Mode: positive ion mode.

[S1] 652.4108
87.0440 15 C4H7O2+
89.0597 100 C4H9O2+
90.0629 2
131.0700 4 C6H11O3+
133.0858 56 C6H13O3+
175.0960 2 C8H15O4+
177.1119 15 C8H17O4+
447.3433 3
Formula C28H58O15, ion [M+NH4]+. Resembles HO-PEG14-OH (OCCOCCOCCOCCOCCOCCOCCOCCOCCOCCOCCOCCOCCOCCO) but not peak for peak; possibly an isomer. Retention 2.0 min.

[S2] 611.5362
70.0654 40 C4H8N+
83.0856 3
85.9131 3
97.1010 3
107.9668 20
115.0867 100 C5H11N2O+
116.0706 12 C5H10NO2+
141.0658 3
193.1907 3
308.2369 3
351.3011 21 C21H39N2O2+
369.3122 4 C21H41N2O3+
611.5325 11 C36H71N2O5+ precursor
Ion C36H71N2O5+, likely [M+H]+ of C36H70N2O5; structure open. Likely class: Carboxylic acids and derivatives. Retention 5.7 min.
Chance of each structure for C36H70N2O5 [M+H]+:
CCCCCCCCCCCCCC(CC(=O)NC(CCCN)C(=O)O)OC(=O)CCCCCCCCCCCC(C)C (in silico) 0.08
CC(C)CCCCCCCCCCCC(=O)OC(CCCCCCCCCCC(C)C)CC(=O)NC(CCCN)C(=O)O (in silico) 0.03
not listed 0.89

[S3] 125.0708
80.0496 2 C5H6N+ loss of CH3NO
83.0604 3 C4H7N2+ loss of C2H2O
84.0445 46 C4H6NO+ loss of C2H3N
84.9599 2
108.0443 11 C6H6NO+ loss of NH3
125.0709 100 C6H9N2O+ precursor
The ion is C6H9N2O+. Retention 5.9 min.

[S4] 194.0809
58.0655 30 C3H8N+
70.0653 5 C4H8N+
84.9597 5
89.0597 29 C4H9O2+
95.0490 3
98.0599 46 C5H8NO+ loss of C5H4O2
98.0964 6
107.0492 6 C7H7O+ loss of C3H5NO2
112.0758 3
121.0645 3
126.0549 6 C6H8NO2+ loss of C4H4O
133.0857 6
135.0439 100 C8H7O2+ loss of C2H5NO
136.0475 3
136.1119 3
142.9784 3
148.1118 3
152.0704 10 C8H10NO2+ loss of C2H2O
153.0273 12
166.0858 3
168.9742 3
169.0220 3
170.9727 4
171.0378 14
176.0709 3
176.1068 6
191.9409 6
194.0809 27 C10H12NO3+ precursor
Tentative composition C10H12NO3+. This ion alone may not settle the call. Retention 7.7 min.

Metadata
MS platform: Q Exactive
Study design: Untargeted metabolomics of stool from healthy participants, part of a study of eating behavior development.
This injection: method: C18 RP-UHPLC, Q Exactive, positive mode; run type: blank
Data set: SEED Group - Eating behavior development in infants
